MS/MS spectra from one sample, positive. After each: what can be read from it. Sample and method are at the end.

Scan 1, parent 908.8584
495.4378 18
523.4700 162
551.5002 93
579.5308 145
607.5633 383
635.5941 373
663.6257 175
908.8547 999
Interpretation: [M+NH4]+ of TG 54:0, C57H110O6 (rule-based lipid annotation). Only the total of carbons and double bonds is known. tR 680 s.
Peak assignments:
523.4700 C33H63O4+

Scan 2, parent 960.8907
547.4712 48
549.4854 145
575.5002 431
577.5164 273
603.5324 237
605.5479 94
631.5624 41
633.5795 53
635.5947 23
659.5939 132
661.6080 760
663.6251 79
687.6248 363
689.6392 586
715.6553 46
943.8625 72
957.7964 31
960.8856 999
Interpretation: Level 3: TG 58:2 | C61H114O6 | [M+NH4]+. Only the total of carbons and double bonds is known. tR 682 s.
Peak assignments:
633.5795 C41H77O4+
605.5479 C39H73O4+
603.5324 C39H71O4+
547.4712 C35H63O4+

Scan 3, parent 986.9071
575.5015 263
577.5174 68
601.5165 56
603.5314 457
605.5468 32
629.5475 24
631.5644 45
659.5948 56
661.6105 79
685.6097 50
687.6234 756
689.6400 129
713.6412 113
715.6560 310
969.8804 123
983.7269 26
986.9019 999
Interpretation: The ion is best explained as C63H120NO6+. tR 682 s.
Peak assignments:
713.6412 C47H85O4+
687.6234 C44H81NO4+•
661.6105 C43H81O4+
659.5948 C43H79O4+
631.5644 C41H75O4+
601.5165 C39H69O4+
577.5174 C37H69O4+
575.5015 C37H67O4+

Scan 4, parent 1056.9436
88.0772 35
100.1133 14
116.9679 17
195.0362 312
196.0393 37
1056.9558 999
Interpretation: No annotation. tR 683 s.

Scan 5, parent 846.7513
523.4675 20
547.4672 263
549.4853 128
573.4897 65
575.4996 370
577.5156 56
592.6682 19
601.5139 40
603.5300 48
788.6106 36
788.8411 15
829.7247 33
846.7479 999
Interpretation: Level 3: TG 50:3 | C53H96O6 | [M+NH4]+. Sum composition; the individual chains are not resolved. tR 684 s.
Peak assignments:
846.7479 precursor
829.7247 C53H97O6+ (loss of NH3)
573.4897 C37H65O4+

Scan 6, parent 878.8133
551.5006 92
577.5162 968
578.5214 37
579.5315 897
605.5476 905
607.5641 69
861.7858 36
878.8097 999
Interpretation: Level 3: TG 52:1 | C55H104O6 | [M+NH4]+. Sum composition; the individual chains are not resolved. tR 684 s.
Peak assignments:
878.8097 precursor
607.5641 C39H75O4+

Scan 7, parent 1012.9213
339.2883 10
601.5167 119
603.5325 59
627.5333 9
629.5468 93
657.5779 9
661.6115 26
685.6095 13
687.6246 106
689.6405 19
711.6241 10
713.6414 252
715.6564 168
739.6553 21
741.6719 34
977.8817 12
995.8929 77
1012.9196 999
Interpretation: The ion is best explained as C65H122NO6+. tR 685 s.
Peak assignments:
1012.9196 precursor
713.6414 C47H85O4+
661.6115 C43H81O4+
603.5325 C39H71O4+
601.5167 C39H69O4+

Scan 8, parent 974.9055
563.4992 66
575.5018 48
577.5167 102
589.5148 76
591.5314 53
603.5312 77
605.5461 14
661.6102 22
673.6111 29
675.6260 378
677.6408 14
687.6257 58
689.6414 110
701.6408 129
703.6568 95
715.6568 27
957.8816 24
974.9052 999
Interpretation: Lipid: TG 59:2 (C62H116O6, [M+NH4]+). tR 687 s.
Peak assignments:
974.9052 precursor
957.8816 C62H117O6+ (loss of NH3)
689.6414 C45H85O4+
687.6257 C45H83O4+
675.6260 C44H83O4+
673.6111 C44H81O4+
661.6102 C43H81O4+
577.5167 C37H69O4+
575.5018 C37H67O4+

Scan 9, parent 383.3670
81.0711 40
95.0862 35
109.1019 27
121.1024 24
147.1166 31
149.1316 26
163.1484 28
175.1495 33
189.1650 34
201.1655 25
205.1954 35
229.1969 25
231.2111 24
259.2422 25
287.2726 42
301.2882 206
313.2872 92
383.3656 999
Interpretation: Composition C28H47+; not identified further. Confidence 0.95. tR 692 s.
Peak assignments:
383.3656 precursor
301.2882 C22H37+ (loss of C6H10)
287.2726 C21H35+ (loss of C7H12)
259.2422 C19H31+
231.2111 C17H27+
229.1969 C17H25+
205.1954 C15H25+
201.1655 C15H21+
189.1650 C14H21+
175.1495 C13H19+
163.1484 C12H19+
147.1166 C11H15+
121.1024 C9H13+
109.1019 C8H13+
95.0862 C7H11+
81.0711 C6H9+

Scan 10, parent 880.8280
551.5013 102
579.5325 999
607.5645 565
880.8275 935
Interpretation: Lipid: TG 52:0 (C55H106O6, [M+NH4]+). Only the total of carbons and double bonds is known. tR 695 s.
Peak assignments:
880.8275 precursor
607.5645 C39H75O4+
579.5325 C37H71O4+
551.5013 C35H67O4+

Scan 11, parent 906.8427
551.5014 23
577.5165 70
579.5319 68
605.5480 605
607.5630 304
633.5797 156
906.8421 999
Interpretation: [M+NH4]+ of TG 54:1, C57H108O6 (rule-based lipid annotation). tR 695 s.
Peak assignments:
906.8421 precursor
633.5797 C41H77O4+
605.5480 C39H73O4+

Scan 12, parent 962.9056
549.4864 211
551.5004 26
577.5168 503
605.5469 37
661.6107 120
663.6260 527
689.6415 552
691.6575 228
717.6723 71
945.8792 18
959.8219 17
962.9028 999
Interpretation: triacylglycerol; TG 58:1; C61H116O6; [M+NH4]+. Only the total of carbons and double bonds is known. tR 697 s.
Peak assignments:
962.9028 precursor
691.6575 C45H87O4+
689.6415 C45H85O4+
663.6260 C43H83O4+
661.6107 C43H81O4+
577.5168 C37H69O4+
549.4864 C35H65O4+

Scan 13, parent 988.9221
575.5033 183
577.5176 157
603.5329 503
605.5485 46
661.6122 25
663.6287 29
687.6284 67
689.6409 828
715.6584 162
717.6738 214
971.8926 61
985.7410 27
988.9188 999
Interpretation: Level 3: TG 60:2 | C63H118O6 | [M+NH4]+. Sum composition; the individual chains are not resolved. tR 697 s.
Peak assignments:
988.9188 precursor
717.6738 C47H89O4+
715.6584 C47H87O4+
687.6284 C45H83O4+
605.5485 C39H73O4+
603.5329 C39H71O4+
577.5176 C37H69O4+
575.5033 C37H67O4+

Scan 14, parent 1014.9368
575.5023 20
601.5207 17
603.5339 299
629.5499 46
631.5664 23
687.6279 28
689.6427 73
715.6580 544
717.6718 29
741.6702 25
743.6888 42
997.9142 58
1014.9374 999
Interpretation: Lipid: TG 62:3 (C65H120O6, [M+NH4]+). tR 698 s.
Peak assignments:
1014.9374 precursor
997.9142 C65H121O6+ (loss of NH3)
743.6888 C49H91O4+
715.6580 C47H87O4+
689.6427 C45H85O4+
687.6279 C45H83O4+
631.5664 C41H75O4+
629.5499 C41H73O4+
603.5339 C39H71O4+

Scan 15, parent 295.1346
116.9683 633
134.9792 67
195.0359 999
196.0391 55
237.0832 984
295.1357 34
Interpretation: Unknown. tR 700 s.

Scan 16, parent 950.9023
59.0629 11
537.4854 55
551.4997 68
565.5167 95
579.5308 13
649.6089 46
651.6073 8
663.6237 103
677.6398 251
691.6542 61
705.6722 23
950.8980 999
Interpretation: Precursor ion composition C60H120NO6+; no structure assigned. tR 704 s.
Peak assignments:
565.5167 C36H69O4+

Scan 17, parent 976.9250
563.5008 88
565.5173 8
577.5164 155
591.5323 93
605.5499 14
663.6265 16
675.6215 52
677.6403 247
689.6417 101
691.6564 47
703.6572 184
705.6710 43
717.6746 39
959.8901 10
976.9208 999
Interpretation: Level 4: C62H122NO6+. tR 705 s.
Peak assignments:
976.9208 precursor
717.6746 C47H89O4+
703.6572 C46H87O4+
689.6417 C45H85O4+
675.6215 C43H81NO4+•
663.6265 C43H83O4+
605.5499 C39H73O4+
591.5323 C38H71O4+

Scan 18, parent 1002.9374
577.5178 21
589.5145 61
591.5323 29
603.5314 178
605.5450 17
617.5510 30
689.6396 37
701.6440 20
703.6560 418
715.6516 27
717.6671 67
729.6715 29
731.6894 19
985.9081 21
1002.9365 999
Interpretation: Lipid: TG 61:2 (C64H120O6, [M+NH4]+). tR 706 s.
Peak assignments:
1002.9365 precursor
731.6894 C48H91O4+
717.6671 C46H87NO4+•
701.6440 C46H85O4+
617.5510 C40H73O4+
591.5323 C38H71O4+
577.5178 C37H69O4+

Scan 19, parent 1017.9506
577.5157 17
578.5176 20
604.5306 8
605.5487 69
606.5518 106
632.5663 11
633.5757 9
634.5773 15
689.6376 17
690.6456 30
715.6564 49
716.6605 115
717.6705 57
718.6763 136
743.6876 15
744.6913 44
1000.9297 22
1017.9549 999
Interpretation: Composition C64H125N2O6+; not identified further. This ion alone may not settle the call. Confidence 0.95. tR 708 s.
Peak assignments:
1017.9549 precursor
1000.9297 C64H122NO6+ (loss of NH3)
744.6913 C48H90NO4+
743.6876 C44H91N2O6+
718.6763 C46H88NO4+
717.6705 C42H89N2O6+
716.6605 C46H86NO4+
715.6564 C42H87N2O6+
690.6456 C44H84NO4+
689.6376 C40H85N2O6+
634.5773 C40H76NO4+
633.5757 C36H77N2O6+
632.5663 C40H74NO4+
606.5518 C38H72NO4+
604.5306 C38H70NO4+
578.5176 C36H68NO4+
577.5157 C32H69N2O6+

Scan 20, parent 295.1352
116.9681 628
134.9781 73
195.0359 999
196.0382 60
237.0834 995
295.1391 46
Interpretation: No annotation. tR 710 s.

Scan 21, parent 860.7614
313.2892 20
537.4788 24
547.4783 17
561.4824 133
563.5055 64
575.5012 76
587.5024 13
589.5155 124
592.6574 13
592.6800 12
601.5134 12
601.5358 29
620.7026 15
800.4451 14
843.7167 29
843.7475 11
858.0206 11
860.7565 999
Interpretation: Unknown. tR 710 s.

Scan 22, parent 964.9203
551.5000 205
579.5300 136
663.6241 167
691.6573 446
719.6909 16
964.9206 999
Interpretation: [M+NH4]+ of TG 58:0, C61H118O6 (rule-based lipid annotation). Only the total of carbons and double bonds is known. tR 715 s.
Peak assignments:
964.9206 precursor
691.6573 C45H87O4+

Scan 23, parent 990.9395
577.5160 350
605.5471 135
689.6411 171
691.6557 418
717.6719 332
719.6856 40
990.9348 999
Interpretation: triacylglycerol; TG 60:1; C63H120O6; [M+NH4]+. Sum composition; the individual chains are not resolved. tR 715 s.

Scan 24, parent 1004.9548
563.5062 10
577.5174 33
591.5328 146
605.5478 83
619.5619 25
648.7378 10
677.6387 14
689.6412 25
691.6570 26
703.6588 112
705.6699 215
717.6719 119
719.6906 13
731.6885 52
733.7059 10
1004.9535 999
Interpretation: Composition C64H126NO6+; not identified further. Confidence 0.99. tR 724 s.
Peak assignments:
1004.9535 precursor
733.7059 C48H93O4+
731.6885 C48H91O4+
719.6906 C47H91O4+
703.6588 C46H87O4+
691.6570 C45H87O4+
648.7378 C45H94N+
605.5478 C39H73O4+
591.5328 C38H71O4+
577.5174 C37H69O4+
563.5062 C36H67O4+

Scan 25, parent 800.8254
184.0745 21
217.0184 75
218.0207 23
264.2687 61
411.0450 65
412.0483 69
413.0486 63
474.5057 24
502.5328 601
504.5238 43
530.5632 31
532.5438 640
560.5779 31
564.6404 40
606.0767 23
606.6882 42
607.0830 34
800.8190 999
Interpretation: Unknown. tR 740 s.

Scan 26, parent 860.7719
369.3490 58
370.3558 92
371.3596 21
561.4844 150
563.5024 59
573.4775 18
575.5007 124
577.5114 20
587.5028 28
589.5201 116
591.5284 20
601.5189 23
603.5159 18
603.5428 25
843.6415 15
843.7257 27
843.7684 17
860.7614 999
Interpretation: Lipid: TG 51:3 (C54H98O6, [M+NH4]+). tR 760 s.
Peak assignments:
843.7684 C54H101NO5+•
601.5189 C39H69O4+
591.5284 C37H69NO4+•
589.5201 C38H69O4+
587.5028 C38H67O4+
577.5114 C36H67NO4+•
573.4775 C36H63NO4+•
563.5024 C36H67O4+

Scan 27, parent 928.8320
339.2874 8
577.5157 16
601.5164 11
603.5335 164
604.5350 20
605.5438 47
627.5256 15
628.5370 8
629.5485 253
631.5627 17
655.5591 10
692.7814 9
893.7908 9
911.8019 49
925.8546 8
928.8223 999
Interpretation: [M+NH4]+ of TG 56:4, C59H106O6 (rule-based lipid annotation). tR 772 s.
Peak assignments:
629.5485 C41H73O4+
605.5438 C38H71NO4+•
603.5335 C39H71O4+

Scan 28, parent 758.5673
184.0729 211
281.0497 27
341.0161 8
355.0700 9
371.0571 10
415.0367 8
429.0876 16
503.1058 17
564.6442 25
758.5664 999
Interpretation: [M+H]+ of PC 34:2, C42H80NO8P. Confidence 0.92. tR 802 s.
Peak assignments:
758.5664 precursor
184.0729 C5H15NO4P+

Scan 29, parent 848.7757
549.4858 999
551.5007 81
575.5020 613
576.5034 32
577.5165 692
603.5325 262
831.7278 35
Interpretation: Ion formula probably C53H102NO6+. tR 831 s.
Peak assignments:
603.5325 C39H71O4+
575.5020 C37H67O4+
549.4858 C35H65O4+

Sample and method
Species: Homo sapiens
Material: cultured liver cells
Method: positive mode QTOF
Strain: Huh-7
Dataset: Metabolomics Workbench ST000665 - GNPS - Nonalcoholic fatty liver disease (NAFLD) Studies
